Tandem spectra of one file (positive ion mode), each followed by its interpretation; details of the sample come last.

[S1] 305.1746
157.101:24[C12H13+ loss of C6H12O4] 159.117:27[C12H15+ loss of C6H10O4] 185.132:26[C14H17+ loss of C4H8O4] 241.159:34[C17H21O+ loss of CH2O2 + H2O] 245.153:28 259.169:93[C17H23O2+ loss of CH2O2] 269.154:24[C18H21O2+ loss of 2 H2O] 287.164:75[C18H23O3+ loss of H2O] 288.168:44 305.175:100[C18H25O4+ precursor]
Result: Ion formula C18H25O4+; adduct and structure open. Estimated probability 1.00. Retention time: 9.0 min.

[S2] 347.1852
107.086:23[C8H11+] 145.101:22[C11H13+] 157.102:22[C12H13+ loss of C8H14O5] 269.154:29[C18H21O2+ loss of C2H6O3] 283.170:31[C19H23O2+ loss of CH2O2 + H2O] 287.165:29[C18H23O3+ loss of C2H4O2] 301.180:40[C19H25O3+ loss of CH2O2] 311.164:25[C20H23O3+ loss of 2 H2O] 329.175:49[C20H25O4+ loss of H2O] 347.185:100[C20H27O5+ precursor]
Result: Ion formula C20H27O5+; adduct and structure open. Estimated probability 1.00. Retention time: 9.1 min.

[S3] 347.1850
157.101:29[C12H13+ loss of C8H14O5] 159.117:23[C12H15+ loss of C8H12O5] 171.117:21[C13H15+ loss of C7H12O5] 269.154:27[C18H21O2+ loss of C2H6O3] 283.170:44[C19H23O2+ loss of CH2O2 + H2O] 287.164:29[C18H23O3+ loss of C2H4O2] 301.180:40[C19H25O3+ loss of CH2O2] 311.164:34[C20H23O3+ loss of 2 H2O] 329.175:61[C20H25O4+ loss of H2O] 347.185:100[C20H27O5+ precursor]
Result: Ion formula C20H27O5+; adduct and structure open. Estimated probability 0.99. Retention time: 9.0 min.

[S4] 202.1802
90.056:27[C3H8NO2+ loss of C8H16] 142.159:45[C9H20N+ loss of C2H4O2] 202.180:100[C11H24NO2+ precursor]
Result: Ion C11H24NO2+, likely [M+H]+ of C11H23NO2; structure open. Likely class: Carboxylic acids and derivatives. Estimated probability 0.97. Retention time: 9.1 min.

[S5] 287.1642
157.101:18[C12H13+ loss of C6H10O3] 171.117:18[C13H15+ loss of C5H8O3] 173.096:27[C12H13O+ loss of C6H10O2] 185.133:22[C14H17+ loss of C4H6O3] 227.107:34[C15H15O2+ loss of C3H8O] 227.143:29 241.099:20 241.159:32[C17H21O+ loss of CH2O2] 269.154:41[C18H21O2+ loss of H2O] 287.164:100[C18H23O3+ precursor]
Result: Ion formula C18H23O3+; adduct and structure open. Estimated probability 1.00. Retention time: 9.0 min.

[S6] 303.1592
159.117:22[C12H15+ loss of C6H8O4] 187.112:21[C13H15O+ loss of C5H8O3] 197.133:22[C15H17+ loss of C3H6O4] 215.144:22[C15H19O+ loss of C3H4O3] 239.143:21[C17H19O+ loss of CH2O2 + H2O] 243.138:33[C16H19O2+ loss of C2H4O2] 257.154:50[C17H21O2+ loss of CH2O2] 285.149:54[C18H21O3+ loss of H2O] 285.185:38 303.160:100[C18H23O4+ precursor]
Result: Ion formula C18H23O4+; adduct and structure open. Estimated probability 1.00. Retention time: 9.0 min.

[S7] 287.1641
171.080:22[C12H11O+ loss of C6H12O2] 171.117:21[C13H15+ loss of C5H8O3] 185.133:31[C14H17+ loss of C4H6O3] 187.112:17[C13H15O+ loss of C5H8O2] 199.148:18[C15H19+ loss of C3H4O3] 227.107:18[C15H15O2+ loss of C3H8O] 227.143:27[C16H19O+ loss of C2H4O2] 241.159:59[C17H21O+ loss of CH2O2] 269.154:45[C18H21O2+ loss of H2O] 287.165:100[C18H23O3+ precursor]
Result: Ion formula C18H23O3+; adduct and structure open. Estimated probability 1.00. Retention time: 9.1 min.

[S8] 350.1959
119.086:26[C9H11+] 121.101:36[C9H13+] 269.190:29 287.164:26[C18H23O3+ loss of CH5NO2] 287.201:35 315.159:56[C19H23O4+ loss of H2O + NH3] 315.195:33 333.170:100[C19H25O5+ loss of NH3] 333.206:39 350.197:27[C19H28NO5+ precursor]
Result: Ion C19H28NO5+, likely [M+NH4]+ of C19H24O5; structure open. Estimated probability 0.98. Retention time: 9.0 min.

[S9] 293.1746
145.101:38[C11H13+ loss of C6H12O4] 159.117:34[C12H15+ loss of C5H10O4] 173.096:33[C12H13O+ loss of C5H12O3] 229.159:57[C16H21O+ loss of CH2O2 + H2O] 233.154:59[C15H21O2+ loss of C2H4O2] 247.170:71[C16H23O2+ loss of CH2O2] 248.200:34 257.154:48[C17H21O2+ loss of 2 H2O] 275.165:94[C17H23O3+ loss of H2O] 293.175:100[C17H25O4+ precursor]
Result: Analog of parthenolide (C=C1C(=O)OC2C1CCC(C)=CCCC1(C)OC21); mass difference +44.0262, +C2H4O. Likely C17H24O4, observed as [M+H]+. The formula is firmer than the structure. Retention time: 9.0 min.

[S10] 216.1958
85.065:3[C5H9O+ loss of C7H17NO] 104.071:19[C4H10NO2+ loss of C8H16] 142.159:69[C9H20N+ loss of C3H6O2] 181.158:3[C12H21O+ loss of H2O + NH3] 216.196:100[C12H26NO2+ precursor]
Result: Ion formula C12H26NO2+; adduct and structure open. Likely class: Carboxylic acids and derivatives. Estimated probability 1.00. Retention time: 9.0 min.

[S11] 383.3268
116.071:26[C5H10NO2+] 152.143:9[C10H18N+] 212.164:100[C12H22NO2+ loss of C10H21NO] 214.180:8[C12H24NO2+ loss of C10H19NO] 323.306:5[C20H39N2O+ loss of C2H4O2] 383.327:28[C22H43N2O3+ precursor]
Result: Ion C22H43N2O3+, likely [M+H]+ of C22H42N2O3; structure open. Estimated probability 0.87. Retention time: 9.1 min.

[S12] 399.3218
90.056:4[C3H8NO2+] 95.086:4[C7H11+] 130.159:4[C8H20N+] 153.127:6[C10H17O+] 182.154:14[C11H20NO+] 292.263:7 321.290:24[C20H37N2O+ loss of C2H6O3] 339.301:33[C20H39N2O2+ loss of C2H4O2] 381.311:35[C22H41N2O3+ loss of H2O] 399.322:100[C22H43N2O4+ precursor]
Result: Tentative composition C22H43N2O4+. Estimated probability 0.90. Retention time: 9.0 min.

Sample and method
Source given for the study: environmental samples
Acquired on: Q Exactive
Preparation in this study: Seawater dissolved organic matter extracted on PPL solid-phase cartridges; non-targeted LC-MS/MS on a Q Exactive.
Extract: PPL solid-phase extraction
Material: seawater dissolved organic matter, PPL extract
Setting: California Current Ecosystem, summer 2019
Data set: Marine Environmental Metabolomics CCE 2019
